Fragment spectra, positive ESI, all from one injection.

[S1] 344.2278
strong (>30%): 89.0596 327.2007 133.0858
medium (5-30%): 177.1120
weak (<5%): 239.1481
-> Best structure, with high confidence: heptaethylene glycol, OCCOCCOCCOCCOCCOCCOCCO (C14H30O8, [M+NH4]+). Likely class: Organooxygen compounds. It comes off at 3.7 min.
Possible structures for C14H30O8 [M+NH4]+ (probability): heptaethylene glycol, OCCOCCOCCOCCOCCOCCOCCO, p=0.96; other, p=0.04
Peak formulas, by exact mass: 327.2007 C14H31O8+ (NH3 lost); 239.1481 C10H23O6+ (piece *OCCOCCOCCOCCOCCO); 177.1120 C8H17O4+ (piece *CCOCCOCCOCCO); 133.0858 C6H13O3+ (piece *CCOCCOCCO); 89.0596 C4H9O2+ (piece *CCOCCO)

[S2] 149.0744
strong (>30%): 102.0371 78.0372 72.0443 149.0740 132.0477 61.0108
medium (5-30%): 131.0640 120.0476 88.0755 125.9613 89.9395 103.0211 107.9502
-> The ion is C5H13N2OS+. Likely class: Carboxylic acids and derivatives. It comes off at 3.5 min.
Peak formulas, by exact mass: 149.0740 C5H13N2OS+ precursor; 132.0477 C5H10NOS+ (NH3 lost); 131.0640 C5H11N2S+ (H2O lost); 120.0476 C4H10NOS+ (CH3N lost); 103.0211 C4H7OS+ (CH6N2 lost); 102.0371 C4H8NS+ (CH5NO lost); 88.0755 C4H10NO+ (CH3NS lost); 78.0372 C2H8NS+ (C3H5NO lost); 72.0443 C3H6NO+ (C2H7NS lost); 61.0108 C2H5S+ (C3H8N2O lost)

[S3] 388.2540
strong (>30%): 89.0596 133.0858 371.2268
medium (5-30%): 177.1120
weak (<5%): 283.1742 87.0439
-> Best structure, with high confidence: Octaethylene glycol, OCCOCCOCCOCCOCCOCCOCCOCCO (C16H34O9, [M+NH4]+). Likely class: Organooxygen compounds. It comes off at 3.9 min.
Possible structures for C16H34O9 [M+NH4]+ (probability): Octaethylene glycol, OCCOCCOCCOCCOCCOCCOCCOCCO, p=0.92; other, p=0.08
Peak formulas, by exact mass: 371.2268 C16H35O9+ (NH3 lost); 283.1742 C12H27O7+ (piece *OCCOCCOCCOCCOCCOCCO); 177.1120 C8H17O4+ (piece *CCOCCOCCOCCO); 133.0858 C6H13O3+ (piece *CCOCCOCCO); 89.0596 C4H9O2+ (piece *CCOCCO); 87.0439 C4H7O2+

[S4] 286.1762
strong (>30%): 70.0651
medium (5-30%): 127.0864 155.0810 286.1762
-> C13H24N3O4+; most likely C13H23N3O4 as [M+H]+. No structure assigned. It comes off at 3.4 min.
Possible structures for C13H23N3O4 [M+H]+ (probability): Gly-Pro-Ile, CCC(C)C(NC(=O)C1CCCN1C(=O)CN)C(=O)O, p=0.16; Gly-Pro-Leu, CC(C)CC(NC(=O)C1CCCN1C(=O)CN)C(=O)O, p=0.10; other, p=0.74
Peak formulas, by exact mass: 286.1762 C13H24N3O4+ precursor; 155.0810 C7H11N2O2+ (C6H13NO2 lost); 127.0864 C6H11N2O+ (C7H13NO3 lost); 70.0651 C4H8N+

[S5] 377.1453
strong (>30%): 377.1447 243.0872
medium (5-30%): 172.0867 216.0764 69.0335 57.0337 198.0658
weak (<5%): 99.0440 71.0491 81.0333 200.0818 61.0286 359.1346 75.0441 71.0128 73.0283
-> [M+H]+ of Riboflavin (C17H20N4O6); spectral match. Cc1cc2nc3c(=O)[nH]c(=O)nc-3n(CC(O)C(O)C(O)CO)c2cc1C. Compound class: Organoheterocyclic compounds > Pteridines and derivatives. It comes off at 3.7 min.
Peak formulas, by exact mass: 377.1447 C17H21N4O6+ precursor; 359.1346 C17H19N4O5+ (H2O lost); 243.0872 C12H11N4O2+ (piece *n1c2nc(=O)[nH]c(=O)c-2nc2cc(C)c(C)cc21); 216.0764 C11H10N3O2+ (C6H11NO4 lost); 200.0818 C11H10N3O+ (C6H11NO5 lost); 198.0658 C11H8N3O+ (C6H13NO5 lost); 172.0867 C10H10N3+; 99.0440 C5H7O2+; 81.0333 C5H5O+; 75.0441 C3H7O2+; 73.0283 C3H5O2+; 71.0491 C4H7O+; 71.0128 C3H3O2+; 69.0335 C4H5O+; 61.0286 C2H5O2+; 57.0337 C3H5O+

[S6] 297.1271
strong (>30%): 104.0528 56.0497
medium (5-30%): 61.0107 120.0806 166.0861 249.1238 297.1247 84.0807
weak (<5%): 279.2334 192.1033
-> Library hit: H-Met-Phe-OH; C14H20N2O3S; [M+H]+; C(c1ccccc1)C(NC(=O)C(N)CCSC)C(=O)O. Class: Organic acids and derivatives > Carboxylic acids and derivatives. It comes off at 3.8 min.
Peak formulas, by exact mass: 297.1247 C14H21N2O3S+ precursor; 249.1238 C13H17N2O3+ (CH4S lost); 166.0861 C9H12NO2+ (piece *NC(Cc1ccccc1)C(=O)O); 120.0806 C8H10N+ phenylalanine immonium; 104.0528 C4H10NS+ (piece *C(N)CCSC); 84.0807 C5H10N+; 61.0107 C2H5S+; 56.0497 C3H6N+

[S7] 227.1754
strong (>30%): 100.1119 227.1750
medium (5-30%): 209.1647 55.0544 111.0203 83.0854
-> The ion is C12H23N2O2+. It comes off at 3.5 min.
Peak formulas, by exact mass: 227.1750 C12H23N2O2+ precursor; 209.1647 C12H21N2O+ (H2O lost); 100.1119 C6H14N+ (C6H9NO2 lost); 83.0854 C6H11+ (C6H12N2O2 lost); 55.0544 C4H7+ (C8H16N2O2 lost)

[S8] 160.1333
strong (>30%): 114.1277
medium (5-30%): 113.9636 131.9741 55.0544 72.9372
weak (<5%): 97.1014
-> The ion is C8H18NO2+. Likely class: Carboxylic acids and derivatives. It comes off at 3.8 min.
Peak formulas, by exact mass: 114.1277 C7H16N+ (CH2O2 lost); 97.1014 C7H13+ (CH5NO2 lost); 55.0544 C4H7+ (C4H11NO2 lost)

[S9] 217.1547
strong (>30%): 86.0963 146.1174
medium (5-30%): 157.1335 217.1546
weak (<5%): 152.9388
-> C10H21N2O3+; most likely C10H20N2O3 as [M+H]+. No structure assigned. Likely class: Carboxylic acids and derivatives. It comes off at 3.8 min.
Peak formulas, by exact mass: 217.1546 C10H21N2O3+ precursor; 157.1335 C8H17N2O+ (C2H4O2 lost); 146.1174 C7H16NO2+ (C3H5NO lost); 86.0963 C5H12N+ (C5H9NO3 lost)

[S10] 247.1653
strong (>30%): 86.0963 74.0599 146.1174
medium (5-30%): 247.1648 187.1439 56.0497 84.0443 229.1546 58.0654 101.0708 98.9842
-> Level 3: related to the [M+H]+ ion of Thr-Ile, CCC(C)C(NC(=O)C(N)C(C)O)C(=O)O, with +CH2 (+14.0157 Da). 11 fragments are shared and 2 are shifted. Likely C11H22N2O4, observed as [M+H]+. Likely change: one more CH2 (methylated form or homolog). Treat the relationship as a lead only. It comes off at 3.8 min.
Peak formulas, by exact mass: 247.1648 C11H23N2O4+ precursor; 229.1546 C11H21N2O3+ (H2O lost); 187.1439 C9H19N2O2+ (C2H4O2 lost); 146.1174 C7H16NO2+ (C4H7NO2 lost); 101.0708 C4H9N2O+ (C7H14O3 lost); 86.0963 C5H12N+ (C6H11NO4 lost); 84.0443 C4H6NO+ (C7H17NO3 lost); 74.0599 C3H8NO+ (C8H15NO3 lost); 58.0654 C3H8N+ (C8H15NO4 lost); 56.0497 C3H6N+ (C8H17NO4 lost)

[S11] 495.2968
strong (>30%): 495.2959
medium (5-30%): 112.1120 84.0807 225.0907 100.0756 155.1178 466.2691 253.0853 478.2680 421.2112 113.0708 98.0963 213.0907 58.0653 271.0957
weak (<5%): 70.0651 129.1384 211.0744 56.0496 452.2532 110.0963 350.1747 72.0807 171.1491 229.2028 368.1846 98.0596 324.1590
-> C28H39N4O4+; most likely C28H38N4O4 as [M+H]+. No structure assigned. Likely class: Macrolactams. It comes off at 3.8 min.
Possible structures for C28H38N4O4 [M+H]+ (probability): O=C1CC2NCCCNCCCCN(CCCN1)C(=O)CCc1ccc(O)c(c1)Oc1ccc2cc1 (in silico), p=0.17; O=C1CC2NCCCNCCCCN(CCCN1)C(=O)C(Cc1ccc(O)cc1)c1cc2ccc1O (in silico), p=0.03; other, p=0.80
Peak formulas, by exact mass: 495.2959 C28H39N4O4+ precursor; 478.2680 C28H36N3O4+ (NH3 lost); 466.2691 C27H36N3O4+ (CH3N lost); 452.2532 C26H34N3O4+ (C2H5N lost); 421.2112 C25H29N2O4+ (C3H10N2 lost); 368.1846 C22H26NO4+ (C6H13N3 lost); 350.1747 C22H24NO3+ (C6H15N3O lost); 324.1590 C20H22NO3+ (C8H17N3O lost); 271.0957 C16H15O4+; 253.0853 C16H13O3+; 229.2028 C11H25N4O+; 225.0907 C15H13O2+; 213.0907 C14H13O2+; 211.0744 C14H11O2+; 171.1491 C9H19N2O+; 155.1178 C8H15N2O+; 129.1384 C7H17N2+; 113.0708 C5H9N2O+; 112.1120 C7H14N+; 110.0963 C7H12N+; 100.0756 C5H10NO+; 98.0963 C6H12N+; 98.0596 C5H8NO+; 84.0807 C5H10N+; 72.0807 C4H10N+; 70.0651 C4H8N+; 58.0653 C3H8N+; 56.0496 C3H6N+

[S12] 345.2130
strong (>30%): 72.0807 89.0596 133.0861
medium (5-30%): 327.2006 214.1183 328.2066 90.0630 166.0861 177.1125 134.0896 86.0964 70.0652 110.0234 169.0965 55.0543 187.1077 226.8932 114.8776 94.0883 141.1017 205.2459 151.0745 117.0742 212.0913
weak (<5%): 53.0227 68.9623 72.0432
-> C15H29N4O5+; most likely C15H28N4O5 as [M+H]+. No structure assigned. It comes off at 3.7 min.
Peak formulas, by exact mass: 214.1183 C9H16N3O3+ (C6H13NO2 lost); 212.0913 C10H14NO4+ (C5H15N3O lost); 187.1077 C8H15N2O3+ (C7H14N2O2 lost); 169.0965 C8H13N2O2+ (C7H16N2O3 lost); 166.0861 C9H12NO2+ (C6H17N3O3 lost); 151.0745 C9H11O2+ (C6H18N4O3 lost); 141.1017 C7H13N2O+; 133.0861 C6H13O3+; 110.0234 C5H4NO2+; 89.0596 C4H9O2+; 86.0964 C5H12N+; 72.0807 C4H10N+; 70.0652 C4H8N+; 55.0543 C4H7+

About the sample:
Source: Mus musculus
Instrument: Q Exactive
Study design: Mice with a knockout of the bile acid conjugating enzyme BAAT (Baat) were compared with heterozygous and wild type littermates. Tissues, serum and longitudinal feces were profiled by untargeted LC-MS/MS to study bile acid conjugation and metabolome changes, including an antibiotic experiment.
Sample: genotype: Baat knockout; extract: 70% methanol; material: jejunum
Title: BAAT knockout mouse metabolome
Tags: Mouse, bile acid, BAAT
